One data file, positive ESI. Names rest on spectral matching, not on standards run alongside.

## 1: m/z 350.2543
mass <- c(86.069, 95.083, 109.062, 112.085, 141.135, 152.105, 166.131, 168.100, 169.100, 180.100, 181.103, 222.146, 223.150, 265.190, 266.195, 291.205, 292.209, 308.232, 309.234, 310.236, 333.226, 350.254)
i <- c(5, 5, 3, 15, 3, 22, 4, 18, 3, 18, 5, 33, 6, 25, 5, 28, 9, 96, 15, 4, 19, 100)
ann <- c("C3H8N3+", NA, NA, "C5H10N3+", NA, "C9H14NO+", "C9H16N3+", "C9H14NO2+", NA, "C10H14NO2+", NA, "C13H20NO2+", NA, "C15H25N2O2+ (loss of C3H7N3)", NA, "C17H27N2O2+ (loss of CH5N3)", NA, "C17H30N3O2+ (loss of CH2N2)", NA, NA, "C18H29N4O2+ (loss of NH3)", "precursor")
C18H32N5O2+; most likely C18H31N5O2 as [M+H]+. No structure assigned. (p = 0.91). RT 1.9 min.
Ranked candidates for C18H31N5O2 [M+H]+: N=C(N)N1CCN(CCCCN2C(=O)CC3(CCCC3)CC2=O)CC1 (in silico): 19%; not listed: 81%

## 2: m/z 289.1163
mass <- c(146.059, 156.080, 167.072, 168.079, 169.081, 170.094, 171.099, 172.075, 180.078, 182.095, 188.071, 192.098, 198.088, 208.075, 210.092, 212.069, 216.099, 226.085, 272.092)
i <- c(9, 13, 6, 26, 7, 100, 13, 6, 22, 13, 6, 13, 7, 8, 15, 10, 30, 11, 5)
ann <- c("C9H8NO+", "C11H10N+", NA, "C12H10N+", NA, "C12H12N+", NA, "C11H10NO+", "C13H10N+", "C13H12N+", NA, NA, "C13H12NO+ (loss of C2H5NO3)", "C14H10NO+ (loss of CH7NO3)", NA, "C13H10NO2+ (loss of C2H7NO2)", "C13H14NO2+ (loss of C2H3NO2)", "C14H12NO2+ (loss of CH5NO2)", NA)
C15H17N2O4+; most likely C15H16N2O4 as [M+H]+. No structure assigned. (p = 0.98). RT 2.3 min.
Ranked candidates for C15H16N2O4 [M+H]+: O=C(O)CCC1NC(C(=O)O)Cc2c1[nH]c1ccccc21: 49%; O=C(O)CCC1(C(=O)O)NCCc2c1[nH]c1ccccc21: 9%; not listed: 42%

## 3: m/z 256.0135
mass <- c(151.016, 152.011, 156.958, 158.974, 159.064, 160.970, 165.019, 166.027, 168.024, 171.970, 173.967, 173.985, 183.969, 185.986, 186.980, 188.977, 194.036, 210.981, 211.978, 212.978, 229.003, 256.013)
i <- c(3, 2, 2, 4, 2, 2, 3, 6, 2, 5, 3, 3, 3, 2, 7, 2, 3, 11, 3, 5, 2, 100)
ann <- c(NA, NA, NA, NA, NA, NA, "C8H6ClN2+ (loss of CH2ClN3)", "C8H7ClN2+•", NA, "C7H4Cl2N+ (loss of C2H4N4)", NA, "C7H6Cl2N+ (loss of C2H2N4)", NA, NA, "C7H5Cl2N2+ (loss of C2H3N3)", NA, NA, NA, NA, NA, "C8H7Cl2N4+ (loss of HCN)", "precursor")
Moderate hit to lamotrigine, Nc1nnc(-c2cccc(Cl)c2Cl)c(N)n1; C9H7Cl2N5 as [M+H]+. The formula is firmer than the structure. RT 2.8 min.

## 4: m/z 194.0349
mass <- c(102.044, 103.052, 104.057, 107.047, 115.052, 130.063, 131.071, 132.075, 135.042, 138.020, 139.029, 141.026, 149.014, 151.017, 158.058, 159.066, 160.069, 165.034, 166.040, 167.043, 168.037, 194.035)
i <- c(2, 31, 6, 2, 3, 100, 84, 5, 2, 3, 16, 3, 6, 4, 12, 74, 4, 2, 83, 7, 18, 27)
ann <- c(NA, "C8H7+ (loss of C2H2ClNO)", NA, NA, NA, "C9H8N+ (loss of CHClO)", "C9H9N+•", NA, NA, NA, "C8H8Cl+ (loss of C2HNO)", NA, "C9H6Cl+ (loss of CH3NO)", NA, "C10H8NO+ (loss of HCl)", "C10H9NO+•", NA, NA, "C9H9ClN+ (loss of CO)", NA, NA, "precursor")
The ion is C10H9ClNO+. (p = 0.98). RT 2.9 min.

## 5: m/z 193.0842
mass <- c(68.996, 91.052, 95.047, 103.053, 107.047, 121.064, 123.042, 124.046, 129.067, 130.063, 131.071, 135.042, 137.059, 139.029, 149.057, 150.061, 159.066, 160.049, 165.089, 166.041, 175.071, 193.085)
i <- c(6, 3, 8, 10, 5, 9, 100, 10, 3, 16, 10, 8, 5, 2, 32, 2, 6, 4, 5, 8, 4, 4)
ann <- c("C3HO2+", NA, NA, "C8H7+ (loss of C3H6O3)", "C7H7O+ (loss of C4H6O2)", "C8H9O+ (loss of C3H4O2)", "C7H7O2+ (loss of C4H6O)", NA, NA, NA, NA, "C8H7O2+ (loss of C3H6O)", "C8H9O2+ (loss of C3H4O)", NA, "C9H9O2+ (loss of C2H4O)", NA, NA, NA, "C10H13O2+ (loss of CO)", NA, NA, "precursor")
The ion is C11H13O3+. (p = 1.00). RT 3.0 min.

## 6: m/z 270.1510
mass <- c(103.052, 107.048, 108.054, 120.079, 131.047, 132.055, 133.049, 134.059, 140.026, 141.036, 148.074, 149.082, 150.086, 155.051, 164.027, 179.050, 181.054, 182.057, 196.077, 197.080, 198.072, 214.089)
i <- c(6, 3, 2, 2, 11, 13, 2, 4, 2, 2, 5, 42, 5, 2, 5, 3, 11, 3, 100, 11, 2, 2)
ann <- c("C8H7+", NA, NA, NA, "C9H7O+", "C9H8O+•", NA, NA, NA, NA, "C9H10NO+", "C9H11NO+•", NA, NA, NA, NA, "C9H11NOS+•", NA, "C10H14NOS+ (loss of C4H10O)", NA, NA, NA)
C14H24NO2S+; most likely C14H23NO2S as [M+H]+. No structure assigned. (p = 0.99). RT 3.1 min.

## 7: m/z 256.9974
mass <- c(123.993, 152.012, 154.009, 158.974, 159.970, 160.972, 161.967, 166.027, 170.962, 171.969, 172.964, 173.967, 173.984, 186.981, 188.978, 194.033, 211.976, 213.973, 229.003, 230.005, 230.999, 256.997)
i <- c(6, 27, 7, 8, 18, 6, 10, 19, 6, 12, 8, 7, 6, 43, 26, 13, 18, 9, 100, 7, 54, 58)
ann <- c("C6H3ClN+", "C7H5ClN2+•", NA, "C7H5Cl2+ (loss of C2H2N4O)", "C6H4Cl2N+ (loss of C3H3N3O)", NA, NA, "C8H7ClN2+•", NA, "C7H4Cl2N+ (loss of C2H3N3O)", "C6H3Cl2N2+ (loss of C3H4N2O)", NA, NA, "C7H5Cl2N2+ (loss of C2H2N2O)", NA, "C8H7ClN4+•", "C8H4Cl2N3+ (loss of CH3NO)", NA, "C8H7Cl2N4+ (loss of CO)", NA, NA, "precursor")
C9H7Cl2N4O+; most likely C9H6Cl2N4O as [M+H]+. No structure assigned. (p = 0.99). RT 3.3 min.
Ranked candidates for C9H6Cl2N4O [M+H]+: 3-amino-6-(2,3-dichlorophenyl)-4H-1,2,4-triazin-5-one, Nc1nnc(-c2cccc(Cl)c2Cl)c(=O)[nH]1: 48%; not listed: 52%

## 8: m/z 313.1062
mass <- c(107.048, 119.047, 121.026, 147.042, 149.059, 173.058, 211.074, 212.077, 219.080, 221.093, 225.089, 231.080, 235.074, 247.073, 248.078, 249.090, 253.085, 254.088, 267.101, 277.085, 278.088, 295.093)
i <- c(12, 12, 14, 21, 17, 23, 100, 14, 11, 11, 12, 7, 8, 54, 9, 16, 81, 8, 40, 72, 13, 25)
ann <- c("C7H7O+", NA, "C7H5O2+", "C9H7O2+", "C9H9O2+", "C11H9O2+", "C14H11O2+", NA, "C16H11O+ (loss of C2H6O4)", "C16H13O+ (loss of C2H4O4)", "C15H13O2+ (loss of C3H4O3)", NA, "C16H11O2+ (loss of C2H6O3)", "C17H11O2+ (loss of CH6O3)", NA, "C17H13O2+ (loss of CH2O2 + H2O)", "C16H13O3+ (loss of C2H4O2)", NA, "C17H15O3+ (loss of CH2O2)", "C18H13O3+ (loss of 2 H2O)", NA, "C18H15O4+ (loss of H2O)")
The ion is C18H17O5+. (p = 1.00). RT 3.4 min.

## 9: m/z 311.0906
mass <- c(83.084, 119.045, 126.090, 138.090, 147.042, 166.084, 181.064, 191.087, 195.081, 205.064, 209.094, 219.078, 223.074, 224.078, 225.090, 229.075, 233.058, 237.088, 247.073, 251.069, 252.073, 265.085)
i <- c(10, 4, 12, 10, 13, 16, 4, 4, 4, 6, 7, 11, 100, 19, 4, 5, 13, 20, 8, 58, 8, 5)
ann <- c(NA, NA, NA, NA, "C9H7O2+", NA, NA, NA, NA, "C15H9O+", "C15H13O+", "C16H11O+ (loss of C2H4O4)", "C15H11O2+ (loss of C3H4O3)", NA, "C15H13O2+ (loss of C3H2O3)", NA, "C16H9O2+ (loss of C2H6O3)", "C16H13O2+ (loss of C2H2O3)", "C17H11O2+ (loss of CH2O2 + H2O)", "C16H11O3+ (loss of C2H4O2)", NA, "C17H13O3+ (loss of CH2O2)")
The ion is C18H15O5+. (p = 0.99). RT 3.5 min.

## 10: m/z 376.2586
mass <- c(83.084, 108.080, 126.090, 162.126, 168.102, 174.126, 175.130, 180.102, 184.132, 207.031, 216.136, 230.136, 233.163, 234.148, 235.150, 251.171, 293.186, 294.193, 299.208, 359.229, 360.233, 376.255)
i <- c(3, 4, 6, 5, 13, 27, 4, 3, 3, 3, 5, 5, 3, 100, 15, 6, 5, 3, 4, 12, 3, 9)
ann <- c(NA, NA, "C7H12NO+", "C11H16N+", NA, "C12H16N+", NA, NA, NA, NA, "C14H18NO+", NA, NA, "C14H20NO2+", NA, NA, NA, NA, NA, "C21H31N2O3+ (loss of NH3)", NA, "precursor")
C21H34N3O3+; most likely C21H33N3O3 as [M+H]+. No structure assigned. (p = 0.91). RT 3.8 min.

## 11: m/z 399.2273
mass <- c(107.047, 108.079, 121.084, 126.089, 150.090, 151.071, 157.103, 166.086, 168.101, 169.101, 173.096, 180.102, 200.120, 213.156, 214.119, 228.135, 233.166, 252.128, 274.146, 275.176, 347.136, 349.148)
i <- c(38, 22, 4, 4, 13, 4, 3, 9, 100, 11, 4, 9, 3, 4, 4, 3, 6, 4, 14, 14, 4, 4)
ann <- c("C7H7O+", "C7H10N+", "C5H13O3+", NA, "C9H12NO+", NA, NA, NA, "C9H14NO2+", NA, "C12H13O+", NA, NA, NA, NA, NA, NA, NA, NA, "C21H23+", NA, NA)
C23H31N2O4+; most likely C23H30N2O4 as [M+H]+. No structure assigned. (p = 0.92). RT 4.5 min.

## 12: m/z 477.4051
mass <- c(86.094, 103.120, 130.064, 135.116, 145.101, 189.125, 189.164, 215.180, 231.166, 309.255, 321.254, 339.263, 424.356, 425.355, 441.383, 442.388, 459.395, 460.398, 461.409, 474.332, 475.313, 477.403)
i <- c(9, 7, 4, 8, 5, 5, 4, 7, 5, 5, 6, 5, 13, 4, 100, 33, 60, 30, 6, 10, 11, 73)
ann <- c(NA, NA, "C9H8N+", "C10H15+", "C11H13+", "C13H17O+", "C14H21+", NA, NA, NA, NA, "C19H35N2O3+", "C29H46NO+ (loss of 2 H2O + NH3)", NA, "C29H49N2O+ (loss of 2 H2O)", NA, NA, NA, NA, NA, NA, "precursor")
C29H53N2O3+; most likely C29H52N2O3 as [M+H]+. No structure assigned. Class: Steroids and steroid derivatives. (p = 0.94). RT 4.8 min.
Ranked candidates for C29H52N2O3 [M+H]+: CC(CCC(=O)NCCCCCN)C1CCC2C3CCC4CC(O)CCC4(C)C3CC(O)C12C (in silico): 11%; not listed: 89%

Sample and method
Organism: Homo sapiens
Instrument: maXis
Preparation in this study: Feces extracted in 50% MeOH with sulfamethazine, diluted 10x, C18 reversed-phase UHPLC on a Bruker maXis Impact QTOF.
Treatment: no buffer
Extract: 50% methanol
Material: feces
Method: C18 RP-UHPLC, Bruker maXis Impact
Clinical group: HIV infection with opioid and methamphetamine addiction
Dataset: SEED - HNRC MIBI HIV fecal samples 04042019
